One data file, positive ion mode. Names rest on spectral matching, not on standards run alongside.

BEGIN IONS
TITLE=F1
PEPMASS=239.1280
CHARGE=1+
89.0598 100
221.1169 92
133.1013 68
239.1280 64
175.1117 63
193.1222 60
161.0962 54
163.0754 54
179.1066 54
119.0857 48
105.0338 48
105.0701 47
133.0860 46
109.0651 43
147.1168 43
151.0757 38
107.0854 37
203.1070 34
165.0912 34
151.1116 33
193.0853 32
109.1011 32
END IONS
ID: Likely formula C13H18O4 ([M+H]+, ion C13H19O4+). Eluted at 866 s.
Peaks:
m/z 89.0598 C4H9O2+
m/z 105.0338 C7H5O+
m/z 105.0701 C8H9+
m/z 107.0854 C8H11+
m/z 109.0651 C7H9O+
m/z 109.1011 C8H13+
m/z 119.0857 C9H11+
m/z 133.0860 C6H13O3+
m/z 133.1013 C10H13+
m/z 147.1168 C11H15+ (C2H4O4 lost)
m/z 151.0757 C9H11O2+ (C4H8O2 lost)
m/z 151.1116 C10H15O+ (C3H4O3 lost)
m/z 161.0962 C11H13O+ (C2H6O3 lost)
m/z 163.0754 C10H11O2+ (C3H8O2 lost)
m/z 165.0912 C10H13O2+ (C3H6O2 lost)
m/z 175.1117 C12H15O+ (CH2O2 + H2O lost)
m/z 179.1066 C11H15O2+ (C2H4O2 lost)
m/z 193.0853 C11H13O3+ (C2H6O lost)
m/z 193.1222 C12H17O2+ (CH2O2 lost)
m/z 203.1070 C13H15O2+ (2 H2O lost)
m/z 221.1169 C13H17O3+ (H2O lost)
m/z 239.1280 C13H19O4+ precursor

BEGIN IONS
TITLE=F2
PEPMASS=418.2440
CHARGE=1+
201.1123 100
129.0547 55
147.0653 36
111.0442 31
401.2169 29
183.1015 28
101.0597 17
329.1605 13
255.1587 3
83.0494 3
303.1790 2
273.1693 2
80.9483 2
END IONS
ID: Tentative: (AA-BD)2 cylic (C20H32O8, [M+NH4]+), O=C1CCCCC(=O)OCCCCOC(=O)CCCCC(=O)OCCCCO1, or a close isomer. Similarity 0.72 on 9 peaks. Eluted at 883 s.
Peaks:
m/z 83.0494 C5H7O+
m/z 101.0597 C5H9O2+
m/z 111.0442 C6H7O2+
m/z 129.0547 C6H9O3+
m/z 147.0653 C6H11O4+
m/z 183.1015 C10H15O3+
m/z 201.1123 C10H17O4+
m/z 255.1587 C14H23O4+
m/z 401.2169 C20H33O8+ (NH3 lost)

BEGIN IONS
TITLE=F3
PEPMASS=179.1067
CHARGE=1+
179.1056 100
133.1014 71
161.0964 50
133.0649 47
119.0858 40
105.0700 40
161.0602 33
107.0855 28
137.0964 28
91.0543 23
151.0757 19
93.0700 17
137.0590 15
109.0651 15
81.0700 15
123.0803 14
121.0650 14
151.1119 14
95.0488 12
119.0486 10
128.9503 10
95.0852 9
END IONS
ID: The ion is C11H15O2+. Eluted at 863 s.
Peaks:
m/z 81.0700 C6H9+ (C5H6O2 lost)
m/z 91.0543 C7H7+ (C4H8O2 lost)
m/z 93.0700 C7H9+ (C4H6O2 lost)
m/z 95.0488 C6H7O+ (C5H8O lost)
m/z 95.0852 C7H11+ (C4H4O2 lost)
m/z 105.0700 C8H9+ (C3H6O2 lost)
m/z 107.0855 C8H11+ (C3H4O2 lost)
m/z 109.0651 C7H9O+ (C4H6O lost)
m/z 119.0486 C8H7O+ (C3H8O lost)
m/z 119.0858 C9H11+ (C2H4O2 lost)
m/z 121.0650 C8H9O+ (C3H6O lost)
m/z 123.0803 C8H11O+ (C3H4O lost)
m/z 133.0649 C9H9O+ (C2H6O lost)
m/z 133.1014 C10H13+ (CH2O2 lost)
m/z 137.0590 C8H9O2+ (C3H6 lost)
m/z 137.0964 C9H13O+ (C2H2O lost)
m/z 151.0757 C9H11O2+ (C2H4 lost)
m/z 151.1119 C10H15O+ (CO lost)
m/z 161.0964 C11H13O+ (H2O lost)
m/z 179.1056 C11H15O2+ precursor

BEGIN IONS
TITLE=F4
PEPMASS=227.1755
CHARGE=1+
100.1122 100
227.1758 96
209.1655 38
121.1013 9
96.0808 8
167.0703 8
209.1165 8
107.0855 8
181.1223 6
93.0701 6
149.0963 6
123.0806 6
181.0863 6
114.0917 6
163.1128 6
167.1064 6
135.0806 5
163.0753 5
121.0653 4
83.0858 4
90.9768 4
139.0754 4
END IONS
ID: The ion is C12H23N2O2+. Eluted at 871 s.
Peaks:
m/z 83.0858 C6H11+
m/z 93.0701 C7H9+
m/z 96.0808 C6H10N+
m/z 100.1122 C6H14N+
m/z 107.0855 C8H11+
m/z 114.0917 C6H12NO+
m/z 121.0653 C8H9O+
m/z 121.1013 C9H13+
m/z 123.0806 C8H11O+
m/z 135.0806 C9H11O+ (C3H12N2O lost)
m/z 139.0754 C8H11O2+ (C4H12N2 lost)
m/z 149.0963 C10H13O+ (C2H10N2O lost)
m/z 163.1128 C11H15O+ (CH8N2O lost)
m/z 167.1064 C10H15O2+ (C2H8N2 lost)
m/z 181.1223 C11H17O2+ (CH6N2 lost)
m/z 209.1655 C12H21N2O+ (H2O lost)
m/z 227.1758 C12H23N2O2+ precursor

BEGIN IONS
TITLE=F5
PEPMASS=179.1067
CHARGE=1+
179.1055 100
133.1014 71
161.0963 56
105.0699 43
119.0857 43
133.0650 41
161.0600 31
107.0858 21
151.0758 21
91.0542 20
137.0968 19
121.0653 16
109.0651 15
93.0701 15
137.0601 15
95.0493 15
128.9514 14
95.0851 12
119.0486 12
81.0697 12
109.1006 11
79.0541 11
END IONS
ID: The ion is C11H15O2+. Eluted at 857 s.
Peaks:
m/z 79.0541 C6H7+
m/z 81.0697 C6H9+ (C5H6O2 lost)
m/z 91.0542 C7H7+ (C4H8O2 lost)
m/z 93.0701 C7H9+ (C4H6O2 lost)
m/z 95.0493 C6H7O+ (C5H8O lost)
m/z 95.0851 C7H11+ (C4H4O2 lost)
m/z 105.0699 C8H9+ (C3H6O2 lost)
m/z 107.0858 C8H11+ (C3H4O2 lost)
m/z 109.0651 C7H9O+ (C4H6O lost)
m/z 109.1006 C8H13+ (C3H2O2 lost)
m/z 119.0486 C8H7O+ (C3H8O lost)
m/z 119.0857 C9H11+ (C2H4O2 lost)
m/z 121.0653 C8H9O+ (C3H6O lost)
m/z 133.0650 C9H9O+ (C2H6O lost)
m/z 133.1014 C10H13+ (CH2O2 lost)
m/z 137.0601 C8H9O2+ (C3H6 lost)
m/z 137.0968 C9H13O+ (C2H2O lost)
m/z 151.0758 C9H11O2+ (C2H4 lost)
m/z 161.0963 C11H13O+ (H2O lost)
m/z 179.1055 C11H15O2+ precursor

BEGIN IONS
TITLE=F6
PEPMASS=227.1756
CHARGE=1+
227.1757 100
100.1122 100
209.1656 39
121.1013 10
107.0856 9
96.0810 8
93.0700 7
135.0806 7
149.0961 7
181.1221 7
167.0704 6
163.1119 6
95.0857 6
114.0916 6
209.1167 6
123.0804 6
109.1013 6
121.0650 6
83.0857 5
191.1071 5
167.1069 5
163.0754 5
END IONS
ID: Ion formula probably C12H23N2O2+. Eluted at 865 s.
Peaks:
m/z 83.0857 C6H11+
m/z 93.0700 C7H9+
m/z 95.0857 C7H11+
m/z 96.0810 C6H10N+
m/z 100.1122 C6H14N+
m/z 107.0856 C8H11+
m/z 109.1013 C8H13+
m/z 114.0916 C6H12NO+
m/z 121.0650 C8H9O+
m/z 121.1013 C9H13+
m/z 123.0804 C8H11O+
m/z 135.0806 C9H11O+ (C3H12N2O lost)
m/z 149.0961 C10H13O+ (C2H10N2O lost)
m/z 163.1119 C11H15O+ (CH8N2O lost)
m/z 167.1069 C10H15O2+ (C2H8N2 lost)
m/z 181.1221 C11H17O2+ (CH6N2 lost)
m/z 209.1656 C12H21N2O+ (H2O lost)
m/z 227.1757 C12H23N2O2+ precursor

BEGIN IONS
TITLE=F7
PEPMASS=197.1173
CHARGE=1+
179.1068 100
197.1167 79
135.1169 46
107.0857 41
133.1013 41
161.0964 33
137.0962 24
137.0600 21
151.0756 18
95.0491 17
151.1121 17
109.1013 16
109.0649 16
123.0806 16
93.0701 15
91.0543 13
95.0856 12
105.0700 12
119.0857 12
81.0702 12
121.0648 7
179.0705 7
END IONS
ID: C11H16O3, [M+H]+: Loliolide or an isomer (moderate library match). CC1(C)CC(O)CC2(C)OC(=O)C=C12. Class: Organoheterocyclic compounds / Benzofurans. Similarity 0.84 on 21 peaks. Eluted at 865 s.
Peaks:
m/z 81.0702 C6H9+
m/z 91.0543 C7H7+
m/z 93.0701 C7H9+
m/z 95.0491 C6H7O+
m/z 95.0856 C7H11+
m/z 105.0700 C8H9+ (C3H8O3 lost)
m/z 107.0857 C8H11+ (C3H6O3 lost)
m/z 109.0649 C7H9O+ (C4H8O2 lost)
m/z 109.1013 C8H13+ (C3H4O3 lost)
m/z 119.0857 C9H11+ (C2H6O3 lost)
m/z 121.0648 C8H9O+ (C3H8O2 lost)
m/z 123.0806 C8H11O+ (C3H6O2 lost)
m/z 133.1013 C10H13+ (CH2O2 + H2O lost)
m/z 135.1169 C10H15+ (CH2O3 lost)
m/z 137.0600 C8H9O2+ (C3H8O lost)
m/z 137.0962 C9H13O+ (C2H4O2 lost)
m/z 151.0756 C9H11O2+ (C2H6O lost)
m/z 151.1121 C10H15O+ (CH2O2 lost)
m/z 161.0964 C11H13O+ (2 H2O lost)
m/z 179.1068 C11H15O2+ (H2O lost)
m/z 197.1167 C11H17O3+ precursor

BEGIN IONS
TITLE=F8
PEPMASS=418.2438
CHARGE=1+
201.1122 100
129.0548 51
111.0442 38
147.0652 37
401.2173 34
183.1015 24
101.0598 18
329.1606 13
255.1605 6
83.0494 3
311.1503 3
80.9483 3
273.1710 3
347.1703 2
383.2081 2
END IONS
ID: Level 3: C20H32O8 | [M+NH4]+ | (AA-BD)2 cylic or isomer | O=C1CCCCC(=O)OCCCCOC(=O)CCCCC(=O)OCCCCO1. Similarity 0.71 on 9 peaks. Eluted at 878 s.
Peaks:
m/z 83.0494 C5H7O+
m/z 101.0598 C5H9O2+
m/z 111.0442 C6H7O2+
m/z 129.0548 C6H9O3+
m/z 147.0652 C6H11O4+
m/z 183.1015 C10H15O3+
m/z 201.1122 C10H17O4+
m/z 401.2173 C20H33O8+ (NH3 lost)

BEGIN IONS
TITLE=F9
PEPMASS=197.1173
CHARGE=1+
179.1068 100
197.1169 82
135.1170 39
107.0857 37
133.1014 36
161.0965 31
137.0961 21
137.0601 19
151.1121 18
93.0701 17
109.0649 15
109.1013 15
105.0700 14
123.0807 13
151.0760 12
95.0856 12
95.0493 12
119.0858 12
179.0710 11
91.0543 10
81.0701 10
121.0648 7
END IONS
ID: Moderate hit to Loliolide, O=C1C=C2C(C)(C)CC(O)CC2(C)O1; C11H16O3 as [M+H]+. The formula is firmer than the structure. Class: Organoheterocyclic compounds > Benzofurans. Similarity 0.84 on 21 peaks. Eluted at 887 s.
Peaks:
m/z 81.0701 C6H9+
m/z 91.0543 C7H7+
m/z 93.0701 C7H9+
m/z 95.0493 C6H7O+
m/z 95.0856 C7H11+
m/z 105.0700 C8H9+ (C3H8O3 lost)
m/z 107.0857 C8H11+ (C3H6O3 lost)
m/z 109.0649 C7H9O+ (C4H8O2 lost)
m/z 109.1013 C8H13+ (C3H4O3 lost)
m/z 119.0858 C9H11+ (C2H6O3 lost)
m/z 121.0648 C8H9O+ (C3H8O2 lost)
m/z 123.0807 C8H11O+ (C3H6O2 lost)
m/z 133.1014 C10H13+ (CH2O2 + H2O lost)
m/z 135.1170 C10H15+ (CH2O3 lost)
m/z 137.0601 C8H9O2+ (C3H8O lost)
m/z 137.0961 C9H13O+ (C2H4O2 lost)
m/z 151.0760 C9H11O2+ (C2H6O lost)
m/z 151.1121 C10H15O+ (CH2O2 lost)
m/z 161.0965 C11H13O+ (2 H2O lost)
m/z 179.1068 C11H15O2+ (H2O lost)
m/z 197.1169 C11H17O3+ precursor

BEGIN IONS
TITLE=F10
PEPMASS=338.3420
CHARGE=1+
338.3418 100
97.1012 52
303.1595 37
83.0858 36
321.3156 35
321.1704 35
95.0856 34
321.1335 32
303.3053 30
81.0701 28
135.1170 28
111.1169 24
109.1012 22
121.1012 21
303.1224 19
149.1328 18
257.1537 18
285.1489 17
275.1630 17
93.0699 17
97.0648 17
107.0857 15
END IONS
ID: The ion is C22H44NO+. Eluted at 880 s.
Peaks:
m/z 81.0701 C6H9+
m/z 83.0858 C6H11+
m/z 93.0699 C7H9+
m/z 95.0856 C7H11+
m/z 97.0648 C6H9O+
m/z 97.1012 C7H13+
m/z 107.0857 C8H11+
m/z 109.1012 C8H13+
m/z 111.1169 C8H15+
m/z 121.1012 C9H13+
m/z 135.1170 C10H15+
m/z 149.1328 C11H17+
m/z 303.3053 C22H39+ (H2O + NH3 lost)
m/z 321.3156 C22H41O+ (NH3 lost)
m/z 338.3418 C22H44NO+ precursor

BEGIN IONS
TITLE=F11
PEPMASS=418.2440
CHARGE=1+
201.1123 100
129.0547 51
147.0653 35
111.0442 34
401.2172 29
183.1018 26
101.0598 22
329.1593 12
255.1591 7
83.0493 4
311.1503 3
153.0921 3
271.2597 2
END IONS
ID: C20H32O8, [M+NH4]+: (AA-BD)2 cylic or an isomer (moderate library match). O=C1CCCCC(=O)OCCCCOC(=O)CCCCC(=O)OCCCCO1. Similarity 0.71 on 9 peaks. Eluted at 867 s.
Peaks:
m/z 83.0493 C5H7O+
m/z 101.0598 C5H9O2+
m/z 111.0442 C6H7O2+
m/z 129.0547 C6H9O3+
m/z 147.0653 C6H11O4+
m/z 183.1018 C10H15O3+
m/z 201.1123 C10H17O4+
m/z 255.1591 C14H23O4+
m/z 401.2172 C20H33O8+ (NH3 lost)

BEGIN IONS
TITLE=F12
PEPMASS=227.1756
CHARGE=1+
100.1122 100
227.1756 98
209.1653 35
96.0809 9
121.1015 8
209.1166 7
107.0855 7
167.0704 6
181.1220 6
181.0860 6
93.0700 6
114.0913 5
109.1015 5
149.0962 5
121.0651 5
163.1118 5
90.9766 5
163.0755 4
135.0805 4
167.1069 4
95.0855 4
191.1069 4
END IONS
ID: The ion is C12H23N2O2+. Eluted at 881 s.
Peaks:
m/z 93.0700 C7H9+
m/z 95.0855 C7H11+
m/z 96.0809 C6H10N+
m/z 100.1122 C6H14N+
m/z 107.0855 C8H11+
m/z 109.1015 C8H13+
m/z 114.0913 C6H12NO+
m/z 121.0651 C8H9O+
m/z 121.1015 C9H13+
m/z 135.0805 C9H11O+ (C3H12N2O lost)
m/z 149.0962 C10H13O+ (C2H10N2O lost)
m/z 163.1118 C11H15O+ (CH8N2O lost)
m/z 167.1069 C10H15O2+ (C2H8N2 lost)
m/z 181.1220 C11H17O2+ (CH6N2 lost)
m/z 209.1653 C12H21N2O+ (H2O lost)
m/z 227.1756 C12H23N2O2+ precursor

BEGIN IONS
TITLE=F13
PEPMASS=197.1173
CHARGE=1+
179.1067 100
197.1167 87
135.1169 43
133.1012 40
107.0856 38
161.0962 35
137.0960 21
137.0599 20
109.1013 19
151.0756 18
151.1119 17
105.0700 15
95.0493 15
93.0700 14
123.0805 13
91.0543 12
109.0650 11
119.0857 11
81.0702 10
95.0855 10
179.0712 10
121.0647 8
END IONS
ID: Tentative: Loliolide (C11H16O3, [M+H]+), CC1(C)CC(O)CC2(C)OC(=O)C=C12, or a close isomer. Class: Organoheterocyclic compounds / Benzofurans. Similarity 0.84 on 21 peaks. Eluted at 882 s.
Peaks:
m/z 81.0702 C6H9+
m/z 91.0543 C7H7+
m/z 93.0700 C7H9+
m/z 95.0493 C6H7O+
m/z 95.0855 C7H11+
m/z 105.0700 C8H9+ (C3H8O3 lost)
m/z 107.0856 C8H11+ (C3H6O3 lost)
m/z 109.0650 C7H9O+ (C4H8O2 lost)
m/z 109.1013 C8H13+ (C3H4O3 lost)
m/z 119.0857 C9H11+ (C2H6O3 lost)
m/z 121.0647 C8H9O+ (C3H8O2 lost)
m/z 123.0805 C8H11O+ (C3H6O2 lost)
m/z 133.1012 C10H13+ (CH2O2 + H2O lost)
m/z 135.1169 C10H15+ (CH2O3 lost)
m/z 137.0599 C8H9O2+ (C3H8O lost)
m/z 137.0960 C9H13O+ (C2H4O2 lost)
m/z 151.0756 C9H11O2+ (C2H6O lost)
m/z 151.1119 C10H15O+ (CH2O2 lost)
m/z 161.0962 C11H13O+ (2 H2O lost)
m/z 179.1067 C11H15O2+ (H2O lost)
m/z 197.1167 C11H17O3+ precursor

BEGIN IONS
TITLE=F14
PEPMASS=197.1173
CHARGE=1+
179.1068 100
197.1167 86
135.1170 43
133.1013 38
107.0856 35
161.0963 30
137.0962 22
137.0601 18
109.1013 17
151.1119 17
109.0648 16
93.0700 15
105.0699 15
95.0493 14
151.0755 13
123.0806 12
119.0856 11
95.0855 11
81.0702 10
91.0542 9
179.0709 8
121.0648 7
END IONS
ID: Loliolide, C11H16O3, [M+H]+, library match (level 2). SMILES CC1(C)CC(O)CC2(C)OC(=O)C=C12. Belongs to Organoheterocyclic compounds / Benzofurans. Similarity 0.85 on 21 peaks. Eluted at 871 s.
Peaks:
m/z 81.0702 C6H9+
m/z 91.0542 C7H7+
m/z 93.0700 C7H9+
m/z 95.0493 C6H7O+
m/z 95.0855 C7H11+
m/z 105.0699 C8H9+ (C3H8O3 lost)
m/z 107.0856 C8H11+ (C3H6O3 lost)
m/z 109.0648 C7H9O+ (C4H8O2 lost)
m/z 109.1013 C8H13+ (C3H4O3 lost)
m/z 119.0856 C9H11+ (C2H6O3 lost)
m/z 121.0648 C8H9O+ (C3H8O2 lost)
m/z 123.0806 C8H11O+ (C3H6O2 lost)
m/z 133.1013 C10H13+ (CH2O2 + H2O lost)
m/z 135.1170 C10H15+ (CH2O3 lost)
m/z 137.0601 C8H9O2+ (C3H8O lost)
m/z 137.0962 C9H13O+ (C2H4O2 lost)
m/z 151.0755 C9H11O2+ (C2H6O lost)
m/z 151.1119 C10H15O+ (CH2O2 lost)
m/z 161.0963 C11H13O+ (2 H2O lost)
m/z 179.1068 C11H15O2+ (H2O lost)
m/z 197.1167 C11H17O3+ precursor

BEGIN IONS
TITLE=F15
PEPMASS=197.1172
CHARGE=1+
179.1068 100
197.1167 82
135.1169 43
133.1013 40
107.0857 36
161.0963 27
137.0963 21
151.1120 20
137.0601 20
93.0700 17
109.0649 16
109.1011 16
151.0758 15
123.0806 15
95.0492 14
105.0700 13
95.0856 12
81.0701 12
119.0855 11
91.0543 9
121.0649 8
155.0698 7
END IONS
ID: Tentative: Loliolide (C11H16O3, [M+H]+), CC1(C)CC(O)CC2(C)OC(=O)C=C12, or a close isomer. Class: Organoheterocyclic compounds / Benzofurans. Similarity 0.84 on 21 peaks. Eluted at 854 s.
Peaks:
m/z 81.0701 C6H9+
m/z 91.0543 C7H7+
m/z 93.0700 C7H9+
m/z 95.0492 C6H7O+
m/z 95.0856 C7H11+
m/z 105.0700 C8H9+ (C3H8O3 lost)
m/z 107.0857 C8H11+ (C3H6O3 lost)
m/z 109.0649 C7H9O+ (C4H8O2 lost)
m/z 109.1011 C8H13+ (C3H4O3 lost)
m/z 119.0855 C9H11+ (C2H6O3 lost)
m/z 121.0649 C8H9O+ (C3H8O2 lost)
m/z 123.0806 C8H11O+ (C3H6O2 lost)
m/z 133.1013 C10H13+ (CH2O2 + H2O lost)
m/z 135.1169 C10H15+ (CH2O3 lost)
m/z 137.0601 C8H9O2+ (C3H8O lost)
m/z 137.0963 C9H13O+ (C2H4O2 lost)
m/z 151.0758 C9H11O2+ (C2H6O lost)
m/z 151.1120 C10H15O+ (CH2O2 lost)
m/z 161.0963 C11H13O+ (2 H2O lost)
m/z 179.1068 C11H15O2+ (H2O lost)
m/z 197.1167 C11H17O3+ precursor

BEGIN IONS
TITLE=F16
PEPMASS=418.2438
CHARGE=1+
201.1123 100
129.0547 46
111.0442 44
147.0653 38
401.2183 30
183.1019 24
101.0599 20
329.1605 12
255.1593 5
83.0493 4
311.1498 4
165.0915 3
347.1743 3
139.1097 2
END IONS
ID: Level 3: C20H32O8 | [M+NH4]+ | (AA-BD)2 cylic or isomer | C1CCOC(=O)CCCCC(=O)OCCCCOC(=O)CCCCC(=O)OC1. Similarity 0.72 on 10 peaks. Eluted at 861 s.
Peaks:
m/z 83.0493 C5H7O+
m/z 101.0599 C5H9O2+
m/z 111.0442 C6H7O2+
m/z 129.0547 C6H9O3+
m/z 147.0653 C6H11O4+
m/z 183.1019 C10H15O3+
m/z 201.1123 C10H17O4+
m/z 255.1593 C14H23O4+
m/z 401.2183 C20H33O8+ (NH3 lost)

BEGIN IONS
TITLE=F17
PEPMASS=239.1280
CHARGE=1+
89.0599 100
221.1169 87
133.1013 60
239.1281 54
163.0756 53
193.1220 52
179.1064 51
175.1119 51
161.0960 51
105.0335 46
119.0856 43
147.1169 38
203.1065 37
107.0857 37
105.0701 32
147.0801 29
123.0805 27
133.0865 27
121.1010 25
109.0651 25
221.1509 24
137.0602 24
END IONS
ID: Likely formula C13H18O4 ([M+H]+, ion C13H19O4+). Eluted at 860 s.
Peaks:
m/z 89.0599 C4H9O2+
m/z 105.0335 C7H5O+
m/z 105.0701 C8H9+
m/z 107.0857 C8H11+
m/z 109.0651 C7H9O+
m/z 119.0856 C9H11+
m/z 121.1010 C9H13+
m/z 123.0805 C8H11O+
m/z 133.0865 C6H13O3+
m/z 133.1013 C10H13+
m/z 137.0602 C8H9O2+
m/z 147.0801 C10H11O+ (C3H8O3 lost)
m/z 147.1169 C11H15+ (C2H4O4 lost)
m/z 161.0960 C11H13O+ (C2H6O3 lost)
m/z 163.0756 C10H11O2+ (C3H8O2 lost)
m/z 175.1119 C12H15O+ (CH2O2 + H2O lost)
m/z 179.1064 C11H15O2+ (C2H4O2 lost)
m/z 193.1220 C12H17O2+ (CH2O2 lost)
m/z 203.1065 C13H15O2+ (2 H2O lost)
m/z 221.1169 C13H17O3+ (H2O lost)
m/z 239.1281 C13H19O4+ precursor

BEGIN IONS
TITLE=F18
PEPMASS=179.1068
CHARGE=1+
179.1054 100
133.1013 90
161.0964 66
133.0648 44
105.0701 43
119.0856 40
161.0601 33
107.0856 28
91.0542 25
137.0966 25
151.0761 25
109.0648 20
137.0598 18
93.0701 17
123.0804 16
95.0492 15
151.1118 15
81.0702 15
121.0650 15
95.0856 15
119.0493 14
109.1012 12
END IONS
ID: The ion is C11H15O2+. Eluted at 875 s.
Peaks:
m/z 81.0702 C6H9+ (C5H6O2 lost)
m/z 91.0542 C7H7+ (C4H8O2 lost)
m/z 93.0701 C7H9+ (C4H6O2 lost)
m/z 95.0492 C6H7O+ (C5H8O lost)
m/z 95.0856 C7H11+ (C4H4O2 lost)
m/z 105.0701 C8H9+ (C3H6O2 lost)
m/z 107.0856 C8H11+ (C3H4O2 lost)
m/z 109.0648 C7H9O+ (C4H6O lost)
m/z 109.1012 C8H13+ (C3H2O2 lost)
m/z 119.0493 C8H7O+ (C3H8O lost)
m/z 119.0856 C9H11+ (C2H4O2 lost)
m/z 121.0650 C8H9O+ (C3H6O lost)
m/z 123.0804 C8H11O+ (C3H4O lost)
m/z 133.0648 C9H9O+ (C2H6O lost)
m/z 133.1013 C10H13+ (CH2O2 lost)
m/z 137.0598 C8H9O2+ (C3H6 lost)
m/z 137.0966 C9H13O+ (C2H2O lost)
m/z 151.0761 C9H11O2+ (C2H4 lost)
m/z 151.1118 C10H15O+ (CO lost)
m/z 161.0964 C11H13O+ (H2O lost)
m/z 179.1054 C11H15O2+ precursor

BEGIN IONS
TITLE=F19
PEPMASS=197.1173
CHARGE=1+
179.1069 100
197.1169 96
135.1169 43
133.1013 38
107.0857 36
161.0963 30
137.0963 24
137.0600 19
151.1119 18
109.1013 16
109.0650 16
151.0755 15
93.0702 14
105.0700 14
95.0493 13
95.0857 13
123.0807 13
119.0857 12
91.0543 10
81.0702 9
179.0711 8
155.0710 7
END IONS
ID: Formula C11H16O3, ion [M+H]+. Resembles Loliolide (CC1(C)CC(O)CC2(C)OC(=O)C=C12) but not peak for peak; possibly an isomer. Belongs to Organoheterocyclic compounds > Benzofurans. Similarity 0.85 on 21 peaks. Eluted at 860 s.
Peaks:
m/z 81.0702 C6H9+
m/z 91.0543 C7H7+
m/z 93.0702 C7H9+
m/z 95.0493 C6H7O+
m/z 95.0857 C7H11+
m/z 105.0700 C8H9+ (C3H8O3 lost)
m/z 107.0857 C8H11+ (C3H6O3 lost)
m/z 109.0650 C7H9O+ (C4H8O2 lost)
m/z 109.1013 C8H13+ (C3H4O3 lost)
m/z 119.0857 C9H11+ (C2H6O3 lost)
m/z 123.0807 C8H11O+ (C3H6O2 lost)
m/z 133.1013 C10H13+ (CH2O2 + H2O lost)
m/z 135.1169 C10H15+ (CH2O3 lost)
m/z 137.0600 C8H9O2+ (C3H8O lost)
m/z 137.0963 C9H13O+ (C2H4O2 lost)
m/z 151.0755 C9H11O2+ (C2H6O lost)
m/z 151.1119 C10H15O+ (CH2O2 lost)
m/z 161.0963 C11H13O+ (2 H2O lost)
m/z 179.1069 C11H15O2+ (H2O lost)
m/z 197.1169 C11H17O3+ precursor

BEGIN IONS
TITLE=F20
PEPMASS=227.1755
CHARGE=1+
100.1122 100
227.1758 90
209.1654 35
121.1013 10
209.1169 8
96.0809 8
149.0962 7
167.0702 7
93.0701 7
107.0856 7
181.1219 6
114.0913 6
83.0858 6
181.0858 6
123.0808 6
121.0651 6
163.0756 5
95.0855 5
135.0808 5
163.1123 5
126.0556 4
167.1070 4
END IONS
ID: The ion is C12H23N2O2+. Eluted at 860 s.
Peaks:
m/z 83.0858 C6H11+
m/z 93.0701 C7H9+
m/z 95.0855 C7H11+
m/z 96.0809 C6H10N+
m/z 100.1122 C6H14N+
m/z 107.0856 C8H11+
m/z 114.0913 C6H12NO+
m/z 121.0651 C8H9O+
m/z 121.1013 C9H13+
m/z 123.0808 C8H11O+
m/z 126.0556 C6H8NO2+
m/z 135.0808 C9H11O+ (C3H12N2O lost)
m/z 149.0962 C10H13O+ (C2H10N2O lost)
m/z 163.1123 C11H15O+ (CH8N2O lost)
m/z 167.1070 C10H15O2+ (C2H8N2 lost)
m/z 181.1219 C11H17O2+ (CH6N2 lost)
m/z 209.1654 C12H21N2O+ (H2O lost)
m/z 227.1758 C12H23N2O2+ precursor

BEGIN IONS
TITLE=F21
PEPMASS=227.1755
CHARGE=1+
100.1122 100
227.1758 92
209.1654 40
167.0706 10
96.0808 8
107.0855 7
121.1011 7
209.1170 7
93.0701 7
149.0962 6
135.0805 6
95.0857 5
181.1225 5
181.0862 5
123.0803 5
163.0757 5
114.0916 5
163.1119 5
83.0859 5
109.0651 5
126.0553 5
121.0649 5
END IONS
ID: Ion formula probably C12H23N2O2+. Eluted at 876 s.
Peaks:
m/z 83.0859 C6H11+
m/z 93.0701 C7H9+
m/z 95.0857 C7H11+
m/z 96.0808 C6H10N+
m/z 100.1122 C6H14N+
m/z 107.0855 C8H11+
m/z 109.0651 C7H9O+
m/z 114.0916 C6H12NO+
m/z 121.0649 C8H9O+
m/z 121.1011 C9H13+
m/z 123.0803 C8H11O+
m/z 126.0553 C6H8NO2+
m/z 135.0805 C9H11O+ (C3H12N2O lost)
m/z 149.0962 C10H13O+ (C2H10N2O lost)
m/z 163.1119 C11H15O+ (CH8N2O lost)
m/z 181.1225 C11H17O2+ (CH6N2 lost)
m/z 209.1654 C12H21N2O+ (H2O lost)
m/z 227.1758 C12H23N2O2+ precursor

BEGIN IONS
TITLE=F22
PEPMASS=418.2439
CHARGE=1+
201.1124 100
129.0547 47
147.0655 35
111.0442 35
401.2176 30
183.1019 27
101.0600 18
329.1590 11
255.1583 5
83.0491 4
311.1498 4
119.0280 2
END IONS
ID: [M+NH4]+ of C20H32O8. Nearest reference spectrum (AA-BD)2 cylic, O=C1CCCCC(=O)OCCCCOC(=O)CCCCC(=O)OCCCCO1; the fit is partial, so an isomer is as likely. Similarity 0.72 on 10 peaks. Eluted at 872 s.
Peaks:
m/z 83.0491 C5H7O+
m/z 101.0600 C5H9O2+
m/z 111.0442 C6H7O2+
m/z 129.0547 C6H9O3+
m/z 147.0655 C6H11O4+
m/z 183.1019 C10H15O3+
m/z 201.1124 C10H17O4+
m/z 401.2176 C20H33O8+ (NH3 lost)

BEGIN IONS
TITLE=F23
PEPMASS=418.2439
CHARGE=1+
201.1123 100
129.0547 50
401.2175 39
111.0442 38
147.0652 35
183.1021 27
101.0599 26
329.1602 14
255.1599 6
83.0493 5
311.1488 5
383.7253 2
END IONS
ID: Tentative: (AA-BD)2 cylic (C20H32O8, [M+NH4]+), O=C1CCCCC(=O)OCCCCOC(=O)CCCCC(=O)OCCCCO1, or a close isomer. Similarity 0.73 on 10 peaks. Eluted at 855 s.
Peaks:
m/z 83.0493 C5H7O+
m/z 101.0599 C5H9O2+
m/z 111.0442 C6H7O2+
m/z 129.0547 C6H9O3+
m/z 147.0652 C6H11O4+
m/z 183.1021 C10H15O3+
m/z 201.1123 C10H17O4+
m/z 255.1599 C14H23O4+
m/z 401.2175 C20H33O8+ (NH3 lost)

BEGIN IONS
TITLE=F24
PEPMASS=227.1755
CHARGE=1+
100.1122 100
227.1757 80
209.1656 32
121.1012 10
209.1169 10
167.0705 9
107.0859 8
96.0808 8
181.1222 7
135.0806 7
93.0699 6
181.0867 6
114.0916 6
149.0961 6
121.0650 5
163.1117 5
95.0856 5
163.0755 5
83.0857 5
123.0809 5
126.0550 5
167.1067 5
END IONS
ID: The ion is C12H23N2O2+. Eluted at 855 s.
Peaks:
m/z 83.0857 C6H11+
m/z 93.0699 C7H9+
m/z 95.0856 C7H11+
m/z 96.0808 C6H10N+
m/z 100.1122 C6H14N+
m/z 107.0859 C8H11+
m/z 114.0916 C6H12NO+
m/z 121.0650 C8H9O+
m/z 121.1012 C9H13+
m/z 123.0809 C8H11O+
m/z 126.0550 C6H8NO2+
m/z 135.0806 C9H11O+ (C3H12N2O lost)
m/z 149.0961 C10H13O+ (C2H10N2O lost)
m/z 163.1117 C11H15O+ (CH8N2O lost)
m/z 167.1067 C10H15O2+ (C2H8N2 lost)
m/z 181.1222 C11H17O2+ (CH6N2 lost)
m/z 209.1656 C12H21N2O+ (H2O lost)
m/z 227.1757 C12H23N2O2+ precursor

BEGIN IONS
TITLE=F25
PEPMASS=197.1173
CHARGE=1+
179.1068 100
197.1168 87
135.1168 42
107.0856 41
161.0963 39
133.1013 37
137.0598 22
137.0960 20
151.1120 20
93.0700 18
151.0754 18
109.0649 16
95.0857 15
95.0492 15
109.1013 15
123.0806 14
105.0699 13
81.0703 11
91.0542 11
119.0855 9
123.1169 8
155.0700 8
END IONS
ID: Tentative: Loliolide (C11H16O3, [M+H]+), CC1(C)CC(O)CC2(C)OC(=O)C=C12, or a close isomer. Compound class: Organoheterocyclic compounds / Benzofurans. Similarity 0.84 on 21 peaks. Eluted at 876 s.
Peaks:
m/z 81.0703 C6H9+
m/z 91.0542 C7H7+
m/z 93.0700 C7H9+
m/z 95.0492 C6H7O+
m/z 95.0857 C7H11+
m/z 105.0699 C8H9+ (C3H8O3 lost)
m/z 107.0856 C8H11+ (C3H6O3 lost)
m/z 109.0649 C7H9O+ (C4H8O2 lost)
m/z 109.1013 C8H13+ (C3H4O3 lost)
m/z 119.0855 C9H11+ (C2H6O3 lost)
m/z 123.0806 C8H11O+ (C3H6O2 lost)
m/z 123.1169 C9H15+ (C2H2O3 lost)
m/z 133.1013 C10H13+ (CH2O2 + H2O lost)
m/z 135.1168 C10H15+ (CH2O3 lost)
m/z 137.0598 C8H9O2+ (C3H8O lost)
m/z 137.0960 C9H13O+ (C2H4O2 lost)
m/z 151.0754 C9H11O2+ (C2H6O lost)
m/z 151.1120 C10H15O+ (CH2O2 lost)
m/z 161.0963 C11H13O+ (2 H2O lost)
m/z 179.1068 C11H15O2+ (H2O lost)
m/z 197.1168 C11H17O3+ precursor

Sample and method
Source given for the study: environmental samples
Mass spectrometer: Q Exactive
Study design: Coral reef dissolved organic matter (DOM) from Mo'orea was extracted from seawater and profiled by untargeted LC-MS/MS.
Method: Q Exactive LC-MS/MS, PPL extract
Setting: coral reef, Mo'orea
Material: seawater DOM (PPL extract)
Study: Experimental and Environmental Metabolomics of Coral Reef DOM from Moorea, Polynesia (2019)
